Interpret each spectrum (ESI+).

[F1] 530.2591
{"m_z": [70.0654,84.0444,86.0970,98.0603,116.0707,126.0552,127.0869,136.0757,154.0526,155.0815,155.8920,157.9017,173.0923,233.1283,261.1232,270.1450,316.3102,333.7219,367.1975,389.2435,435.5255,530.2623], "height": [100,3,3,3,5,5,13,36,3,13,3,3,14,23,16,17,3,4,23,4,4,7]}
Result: C26H36N5O7+; most likely C26H35N5O7 as [M+H]+. No structure assigned. Class: Polypeptides. Elutes at 123 s.
Candidates for C26H35N5O7 [M+H]+, with the chance of each: NC(Cc1ccc(O)cc1)C(=O)N1CCCC1C(=O)N1CCCC1C(=O)NCC(=O)N1CCCC1C(=O)O (in silico) (0.19); other (0.81)
Annotated peaks: 70.0654: C4H8N+; 116.0707: C5H10NO2+; 126.0552: C6H8NO2+; 127.0869: C6H11N2O+; 136.0757: C8H10NO+; 155.0815: C7H11N2O2+; 173.0923: C7H13N2O3+; 233.1283: C13H17N2O2+; 261.1232: C14H17N2O3+; 270.1450: C12H20N3O4+; 367.1975: C17H27N4O5+; 530.2623: precursor

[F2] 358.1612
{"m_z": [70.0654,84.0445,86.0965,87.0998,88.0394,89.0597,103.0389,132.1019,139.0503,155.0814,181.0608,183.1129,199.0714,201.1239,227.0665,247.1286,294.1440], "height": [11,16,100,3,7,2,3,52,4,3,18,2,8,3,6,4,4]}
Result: C15H24N3O7+; most likely C15H23N3O7 as [M+H]+. No structure assigned. Elutes at 128 s.
Candidates for C15H23N3O7 [M+H]+, with the chance of each: CCC(C)C(NC(=O)C(CC(=O)O)NC(=O)C1CCC(=O)N1)C(=O)O (in silico) (0.14); other (0.86)
Annotated peaks: 70.0654: C4H8N+; 84.0445: C4H6NO+; 86.0965: C5H12N+; 88.0394: C3H6NO2+; 132.1019: C6H14NO2+; 139.0503: C6H7N2O2+; 181.0608: C8H9N2O3+; 199.0714: C8H11N2O4+; 227.0665: C9H11N2O5+

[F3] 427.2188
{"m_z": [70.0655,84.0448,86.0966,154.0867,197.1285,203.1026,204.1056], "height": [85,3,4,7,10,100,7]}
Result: C19H31N4O7+; most likely C19H30N4O7 as [M+H]+. No structure assigned. Class: Polypeptides. Elutes at 144 s.
Candidates for C19H30N4O7 [M+H]+, with the chance of each: CCC(C)C(NC(=O)C1CCC(=O)N1)C(=O)N1CCCC1C(=O)NC(CO)C(=O)O (in silico) (0.07); CC(C)CC(NC(=O)C1CCC(=O)N1)C(=O)N1CCCC1C(=O)NC(CO)C(=O)O (in silico) (0.05); other (0.88)
Annotated peaks: 70.0655: C4H8N+; 154.0867: C8H12NO2+; 197.1285: C10H17N2O2+; 203.1026: C8H15N2O4+

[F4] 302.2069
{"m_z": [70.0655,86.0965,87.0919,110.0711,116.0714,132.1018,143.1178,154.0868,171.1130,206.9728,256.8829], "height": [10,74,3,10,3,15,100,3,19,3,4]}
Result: C14H28N3O4+; most likely C14H27N3O4 as [M+H]+. No structure assigned. Elutes at 163 s.
Candidates for C14H27N3O4 [M+H]+, with the chance of each: Gly-Ile-Ile, CCC(C)C(NC(=O)C(NC(=O)CN)C(C)CC)C(=O)O (0.17); Gly-Leu-Ile, CCC(C)C(NC(=O)C(CC(C)C)NC(=O)CN)C(=O)O (0.05); Gly-Ile-Leu, CCC(C)C(NC(=O)CN)C(=O)NC(CC(C)C)C(=O)O (0.04); other (0.74)
Annotated peaks: 70.0655: C4H8N+; 86.0965: C5H12N+; 110.0711: C5H8N3+; 132.1018: C6H14NO2+; 143.1178: C7H15N2O+; 171.1130: C8H15N2O2+

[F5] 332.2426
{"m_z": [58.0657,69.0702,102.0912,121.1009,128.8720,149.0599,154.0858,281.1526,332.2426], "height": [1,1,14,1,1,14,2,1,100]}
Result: Level 4: C17H34NO5+. Elutes at 183 s.
Annotated peaks: 58.0657: C3H8N+; 69.0702: C5H9+; 102.0912: C5H12NO+; 121.1009: C9H13+; 149.0599: C9H9O2+; 154.0858: C8H12NO2+; 332.2426: precursor

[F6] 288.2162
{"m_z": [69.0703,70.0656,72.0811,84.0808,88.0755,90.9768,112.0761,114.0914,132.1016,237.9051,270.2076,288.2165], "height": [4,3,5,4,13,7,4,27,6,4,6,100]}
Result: Ion formula probably C15H30NO4+. Elutes at 189 s.
Annotated peaks: 69.0703: C5H9+; 70.0656: C4H8N+; 72.0811: C4H10N+; 84.0808: C5H10N+; 88.0755: C4H10NO+; 112.0761: C6H10NO+; 114.0914: C6H12NO+; 132.1016: C6H14NO2+; 270.2076: C15H28NO3+ (H2O lost); 288.2165: precursor

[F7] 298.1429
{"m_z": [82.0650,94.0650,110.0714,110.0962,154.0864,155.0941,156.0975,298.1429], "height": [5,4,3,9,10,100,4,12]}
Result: Ion formula probably C18H20NO3+. Elutes at 206 s.
Annotated peaks: 82.0650: C5H8N+; 110.0962: C7H12N+; 154.0864: C8H12NO2+; 298.1429: precursor

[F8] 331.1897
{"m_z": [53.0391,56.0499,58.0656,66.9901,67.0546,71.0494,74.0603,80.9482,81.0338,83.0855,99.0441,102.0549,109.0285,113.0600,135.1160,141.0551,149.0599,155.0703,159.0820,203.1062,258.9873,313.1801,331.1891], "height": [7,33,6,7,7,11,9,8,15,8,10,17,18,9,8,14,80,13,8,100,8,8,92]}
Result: Composition C20H27O4+; not identified further. Elutes at 276 s.
Annotated peaks: 53.0391: C4H5+; 67.0546: C5H7+; 71.0494: C4H7O+; 81.0338: C5H5O+; 83.0855: C6H11+; 99.0441: C5H7O2+; 109.0285: C6H5O2+; 113.0600: C6H9O2+; 135.1160: C10H15+; 141.0551: C7H9O3+; 149.0599: C9H9O2+; 155.0703: C8H11O3+; 203.1062: C13H15O2+; 313.1801: C20H25O3+ (H2O lost); 331.1891: precursor

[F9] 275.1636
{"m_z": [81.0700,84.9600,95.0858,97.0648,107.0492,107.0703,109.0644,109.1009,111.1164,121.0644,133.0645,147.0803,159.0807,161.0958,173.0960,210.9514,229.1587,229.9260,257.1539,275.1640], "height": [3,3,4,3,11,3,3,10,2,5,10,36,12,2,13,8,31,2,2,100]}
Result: Composition C17H23O3+; not identified further. Class: Prenol lipids. Elutes at 276 s.
Annotated peaks: 81.0700: C6H9+; 95.0858: C7H11+; 97.0648: C6H9O+; 107.0492: C7H7O+; 107.0703: C4H11O3+; 109.0644: C7H9O+; 109.1009: C8H13+; 111.1164: C8H15+; 121.0644: C8H9O+; 133.0645: C9H9O+; 147.0803: C10H11O+; 159.0807: C11H11O+; 161.0958: C11H13O+; 173.0960: C12H13O+; 229.1587: C16H21O+ (CH2O2 lost); 257.1539: C17H21O2+ (H2O lost); 275.1640: precursor

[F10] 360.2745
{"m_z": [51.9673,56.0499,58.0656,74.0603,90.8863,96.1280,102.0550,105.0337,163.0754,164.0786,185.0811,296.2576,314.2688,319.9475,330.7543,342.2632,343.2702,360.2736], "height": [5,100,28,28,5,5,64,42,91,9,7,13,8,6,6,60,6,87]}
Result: C19H38NO5+; most likely C19H37NO5 as [M+H]+. No structure assigned. Class: Carboxylic acids and derivatives. Elutes at 288 s.
Annotated peaks: 56.0499: C3H6N+; 58.0656: C3H8N+; 74.0603: C3H8NO+; 102.0550: C4H8NO2+; 105.0337: C7H5O+; 163.0754: C10H11O2+; 185.0811: C9H13O4+; 296.2576: C18H34NO2+ (CH2O2 + H2O lost); 314.2688: C18H36NO3+ (CH2O2 lost); 342.2632: C19H36NO4+ (H2O lost); 360.2736: precursor

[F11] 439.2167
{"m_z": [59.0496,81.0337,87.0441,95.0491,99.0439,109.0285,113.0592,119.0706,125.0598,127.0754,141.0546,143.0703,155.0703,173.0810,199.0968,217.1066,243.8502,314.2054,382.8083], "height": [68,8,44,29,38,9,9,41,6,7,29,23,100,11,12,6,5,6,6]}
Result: Ion formula probably C19H35O11+. Elutes at 315 s.
Annotated peaks: 59.0496: C3H7O+; 81.0337: C5H5O+; 87.0441: C4H7O2+; 95.0491: C6H7O+; 99.0439: C5H7O2+; 109.0285: C6H5O2+; 113.0592: C6H9O2+; 119.0706: C5H11O3+; 125.0598: C7H9O2+; 127.0754: C7H11O2+; 141.0546: C7H9O3+; 143.0703: C7H11O3+; 155.0703: C8H11O3+; 173.0810: C8H13O4+; 199.0968: C10H15O4+; 217.1066: C10H17O5+

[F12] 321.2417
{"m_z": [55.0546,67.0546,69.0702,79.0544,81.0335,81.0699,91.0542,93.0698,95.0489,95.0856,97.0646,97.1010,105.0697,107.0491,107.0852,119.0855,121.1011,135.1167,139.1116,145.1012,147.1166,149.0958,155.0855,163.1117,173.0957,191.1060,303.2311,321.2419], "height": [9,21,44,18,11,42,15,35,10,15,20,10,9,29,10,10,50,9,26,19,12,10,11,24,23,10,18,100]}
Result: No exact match. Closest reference: FA 18:3;O ([M+H]+ 295.2268), shifted by +26.0157 (+C2H2). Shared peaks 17, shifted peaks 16. That gives C20H32O3 ([M+H]+). The scaffold is a hypothesis. Elutes at 346 s.
Annotated peaks: 55.0546: C4H7+; 67.0546: C5H7+; 69.0702: C5H9+; 79.0544: C6H7+; 81.0335: C5H5O+; 81.0699: C6H9+; 91.0542: C7H7+; 93.0698: C7H9+; 95.0489: C6H7O+; 95.0856: C7H11+; 97.0646: C6H9O+; 97.1010: C7H13+; 105.0697: C8H9+; 107.0491: C7H7O+; 107.0852: C8H11+; 119.0855: C9H11+; 121.1011: C9H13+; 135.1167: C10H15+; 139.1116: C9H15O+; 145.1012: C11H13+; 147.1166: C11H15+; 149.0958: C10H13O+; 163.1117: C11H15O+; 303.2311: C20H31O2+ (H2O lost); 321.2419: precursor

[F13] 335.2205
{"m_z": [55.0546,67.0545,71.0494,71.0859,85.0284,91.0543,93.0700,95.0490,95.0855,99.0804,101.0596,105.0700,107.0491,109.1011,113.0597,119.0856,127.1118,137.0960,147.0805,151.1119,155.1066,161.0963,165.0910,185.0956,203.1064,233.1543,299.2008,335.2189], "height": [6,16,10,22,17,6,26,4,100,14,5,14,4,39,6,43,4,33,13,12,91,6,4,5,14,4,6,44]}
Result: Composition C20H31O4+; not identified further. Elutes at 353 s.
Annotated peaks: 55.0546: C4H7+; 67.0545: C5H7+; 71.0494: C4H7O+; 71.0859: C5H11+; 85.0284: C4H5O2+; 91.0543: C7H7+; 93.0700: C7H9+; 95.0490: C6H7O+; 95.0855: C7H11+; 99.0804: C6H11O+; 101.0596: C5H9O2+; 105.0700: C8H9+; 109.1011: C8H13+; 113.0597: C6H9O2+; 119.0856: C9H11+; 137.0960: C9H13O+; 147.0805: C10H11O+; 151.1119: C10H15O+; 155.1066: C9H15O2+; 161.0963: C11H13O+; 203.1064: C13H15O2+; 233.1543: C15H21O2+; 299.2008: C20H27O2+ (2 H2O lost); 335.2189: precursor

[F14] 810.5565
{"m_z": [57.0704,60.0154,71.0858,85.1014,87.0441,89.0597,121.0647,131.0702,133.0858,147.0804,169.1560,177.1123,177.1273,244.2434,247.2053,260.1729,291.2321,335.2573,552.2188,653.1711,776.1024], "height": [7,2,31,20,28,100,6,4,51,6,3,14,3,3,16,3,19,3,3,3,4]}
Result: C41H80NO14+; most likely C41H76O14 as [M+NH4]+. No structure assigned. Class: Phenol ethers. Elutes at 398 s.
Candidates for C41H76O14 [M+NH4]+, with the chance of each: CCCCCCCCCc1ccc(OCCOCCOCCOCCOCCOCCOCCOCCOCCOCCOCCOCCOCCO)cc1 (0.46); CCCCCCC(C)(C)c1ccc(OCCOCCOCCOCCOCCOCCOCCOCCOCCOCCOCCOCCOCCO)cc1 (0.07); CCC(C)CCC(CC)c1ccc(OCCOCCOCCOCCOCCOCCOCCOCCOCCOCCOCCOCCOCCO)cc1 (0.05); CCCCCC(C)(CC)c1ccc(OCCOCCOCCOCCOCCOCCOCCOCCOCCOCCOCCOCCOCCO)cc1 (0.04); other (0.38)
Annotated peaks: 57.0704: C4H9+; 71.0858: C5H11+; 85.1014: C6H13+; 87.0441: C4H7O2+; 89.0597: C4H9O2+; 121.0647: C8H9O+; 133.0858: C6H13O3+; 147.0804: C10H11O+; 177.1123: C8H17O4+; 247.2053: C17H27O+; 291.2321: C19H31O2+

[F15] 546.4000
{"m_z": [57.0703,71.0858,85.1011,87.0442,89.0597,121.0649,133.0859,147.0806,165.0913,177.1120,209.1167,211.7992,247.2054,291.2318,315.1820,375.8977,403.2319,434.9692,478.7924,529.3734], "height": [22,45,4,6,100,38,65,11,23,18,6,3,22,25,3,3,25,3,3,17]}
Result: C29H56NO8+; most likely C29H52O8 as [M+NH4]+. No structure assigned. Class: Phenol ethers. Elutes at 399 s.
Candidates for C29H52O8 [M+NH4]+, with the chance of each: CCCCCCCCCc1ccc(OCCOCCOCCOCCOCCOCCOCCO)cc1 (0.49); CCCCCCC(C)(C)c1ccc(OCCOCCOCCOCCOCCOCCOCCO)cc1 (0.06); CCC(C)CCC(CC)c1ccc(OCCOCCOCCOCCOCCOCCOCCO)cc1 (0.05); CC(C)CCCCCCc1ccc(OCCOCCOCCOCCOCCOCCOCCO)cc1 (0.03); other (0.37)
Annotated peaks: 57.0703: C4H9+; 71.0858: C5H11+; 85.1011: C6H13+; 87.0442: C4H7O2+; 121.0649: C8H9O+; 147.0806: C10H11O+; 165.0913: C10H13O2+; 209.1167: C12H17O3+; 247.2054: C17H27O+; 291.2318: C19H31O2+; 403.2319: C20H35O8+; 529.3734: C29H53O8+ (NH3 lost)

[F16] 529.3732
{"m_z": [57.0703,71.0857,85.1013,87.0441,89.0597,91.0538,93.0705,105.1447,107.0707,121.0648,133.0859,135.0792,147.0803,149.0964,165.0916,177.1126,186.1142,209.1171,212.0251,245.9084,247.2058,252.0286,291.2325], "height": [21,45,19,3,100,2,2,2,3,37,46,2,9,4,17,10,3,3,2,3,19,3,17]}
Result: C29H53O8+; most likely C29H52O8 as [M+H]+. No structure assigned. Class: Phenol ethers. Elutes at 404 s.
Candidates for C29H52O8 [M+H]+, with the chance of each: CCCCCCCCCc1ccc(OCCOCCOCCOCCOCCOCCOCCO)cc1 (0.43); CCCCCCC(C)(C)c1ccc(OCCOCCOCCOCCOCCOCCOCCO)cc1 (0.05); CCCCCCCCCc1ccccc1OCCOCCOCCOCCOCCOCCOCCO (0.03); other (0.49)
Annotated peaks: 57.0703: C4H9+; 71.0857: C5H11+; 85.1013: C6H13+; 121.0648: C8H9O+; 147.0803: C10H11O+; 149.0964: C10H13O+; 165.0916: C10H13O2+; 247.2058: C17H27O+; 291.2325: C19H31O2+

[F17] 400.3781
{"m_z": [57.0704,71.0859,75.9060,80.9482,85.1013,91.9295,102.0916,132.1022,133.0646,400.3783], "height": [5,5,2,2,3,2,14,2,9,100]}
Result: Composition C24H50NO3+; not identified further. Elutes at 407 s.
Annotated peaks: 57.0704: C4H9+; 71.0859: C5H11+; 85.1013: C6H13+; 400.3783: precursor

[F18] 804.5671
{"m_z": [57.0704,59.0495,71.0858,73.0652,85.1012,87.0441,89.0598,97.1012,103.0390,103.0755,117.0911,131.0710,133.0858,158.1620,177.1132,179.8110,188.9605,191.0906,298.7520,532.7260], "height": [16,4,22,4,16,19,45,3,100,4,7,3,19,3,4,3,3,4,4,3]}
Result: C39H82NO15+; most likely C39H78O15 as [M+NH4]+. No structure assigned. Class: Carboxylic acids and derivatives. Elutes at 433 s.
Candidates for C39H78O15 [M+NH4]+, with the chance of each: CCCCCCCCCCCCCOCCOCCOCCOCCOCCOCCOCCOCCOCCOCCOCCOCCOCC(=O)O (0.44); CCCCCCCCCCCCCOC(=O)COCCOCCOCCOCCOCCOCCOCCOCCOCCOCCOCCOCCO (in silico) (0.03); CCCCCCCCCCCCOCCOCCOCCOCCOCCOCCOCCOCCOCCOCCOCCOCCOCC(=O)OC (0.03); other (0.50)
Annotated peaks: 57.0704: C4H9+; 59.0495: C3H7O+; 71.0858: C5H11+; 73.0652: C4H9O+; 85.1012: C6H13+; 87.0441: C4H7O2+; 89.0598: C4H9O2+; 103.0390: C4H7O3+; 117.0911: C6H13O2+; 133.0858: C6H13O3+

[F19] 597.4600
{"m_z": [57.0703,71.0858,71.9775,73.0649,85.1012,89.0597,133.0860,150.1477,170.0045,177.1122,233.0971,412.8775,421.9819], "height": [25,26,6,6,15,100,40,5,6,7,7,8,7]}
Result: C31H65O10+; most likely C31H64O10 as [M+H]+. No structure assigned. Class: Organooxygen compounds. Elutes at 437 s.
Candidates for C31H64O10 [M+H]+, with the chance of each: CCCCCCCCCCCCCOCCOCCOCCOCCOCCOCCOCCOCCOCCO (0.29); CC(C)CCCCCCCCCCOCCOCCOCCOCCOCCOCCOCCOCCOCCO (0.06); CCCCCCCCCCC(C)COCCOCCOCCOCCOCCOCCOCCOCCOCCO (0.03); other (0.62)
Annotated peaks: 57.0703: C4H9+; 71.0858: C5H11+; 73.0649: C4H9O+; 85.1012: C6H13+; 89.0597: C4H9O2+; 133.0860: C6H13O3+; 177.1122: C8H17O4+

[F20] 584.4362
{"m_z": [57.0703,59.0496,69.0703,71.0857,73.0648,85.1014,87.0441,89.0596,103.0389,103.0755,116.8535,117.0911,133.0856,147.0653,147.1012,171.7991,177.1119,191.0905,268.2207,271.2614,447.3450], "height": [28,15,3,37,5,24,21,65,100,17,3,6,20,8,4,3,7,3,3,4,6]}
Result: C29H62NO10+; most likely C29H58O10 as [M+NH4]+. No structure assigned. Class: Carboxylic acids and derivatives. Elutes at 438 s.
Candidates for C29H58O10 [M+NH4]+, with the chance of each: CCCCCCCCCCCCCOCCOCCOCCOCCOCCOCCOCCOCC(=O)O (0.50); other (0.50)
Annotated peaks: 57.0703: C4H9+; 59.0496: C3H7O+; 71.0857: C5H11+; 73.0648: C4H9O+; 85.1014: C6H13+; 87.0441: C4H7O2+; 89.0596: C4H9O2+; 103.0389: C4H7O3+; 103.0755: C5H11O2+; 117.0911: C6H13O2+; 133.0856: C6H13O3+; 147.0653: C6H11O4+; 147.1012: C7H15O3+; 177.1119: C8H17O4+

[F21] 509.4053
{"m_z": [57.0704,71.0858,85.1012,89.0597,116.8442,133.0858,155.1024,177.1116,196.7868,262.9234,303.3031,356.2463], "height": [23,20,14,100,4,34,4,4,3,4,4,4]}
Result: C27H57O8+; most likely C27H56O8 as [M+H]+. No structure assigned. Class: Organooxygen compounds. Elutes at 439 s.
Candidates for C27H56O8 [M+H]+, with the chance of each: CCCCCCCCCCCCCOCCOCCOCCOCCOCCOCCOCCO (0.30); CC(C)CCCCCCCCCCOCCOCCOCCOCCOCCOCCOCCO (0.10); other (0.60)
Annotated peaks: 57.0704: C4H9+; 71.0858: C5H11+; 85.1012: C6H13+

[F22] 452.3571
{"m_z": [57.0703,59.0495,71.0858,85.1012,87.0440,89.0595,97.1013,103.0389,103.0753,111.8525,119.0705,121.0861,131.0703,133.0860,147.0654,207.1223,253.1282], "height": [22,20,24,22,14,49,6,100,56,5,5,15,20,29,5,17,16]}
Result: C23H50NO7+; most likely C23H46O7 as [M+NH4]+. No structure assigned. Class: Carboxylic acids and derivatives. Elutes at 440 s.
Candidates for C23H46O7 [M+NH4]+, with the chance of each: CCCCCCCCCCCCCOCCOCCOCCOCCOCC(=O)O (0.30); CCCCCCCCCCCCCOC(=O)COCCOCCOCCOCCO (0.18); other (0.52)
Annotated peaks: 57.0703: C4H9+; 59.0495: C3H7O+; 71.0858: C5H11+; 85.1012: C6H13+; 87.0440: C4H7O2+; 89.0595: C4H9O2+; 97.1013: C7H13+; 103.0389: C4H7O3+; 103.0753: C5H11O2+; 119.0705: C5H11O3+; 121.0861: C5H13O3+; 131.0703: C6H11O3+; 133.0860: C6H13O3+; 147.0654: C6H11O4+; 207.1223: C9H19O5+; 253.1282: C10H21O7+

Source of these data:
Sample origin: Homo sapiens
MS platform: Q Exactive
Study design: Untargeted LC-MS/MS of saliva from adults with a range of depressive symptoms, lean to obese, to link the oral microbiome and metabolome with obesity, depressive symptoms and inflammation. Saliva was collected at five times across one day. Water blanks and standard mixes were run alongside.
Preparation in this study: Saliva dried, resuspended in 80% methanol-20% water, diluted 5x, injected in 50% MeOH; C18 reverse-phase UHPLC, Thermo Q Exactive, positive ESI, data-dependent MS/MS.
Run details: extract: 80% methanol; material: saliva; time: 12:00 h
Project: SEED - Saliva Dataset
MassIVE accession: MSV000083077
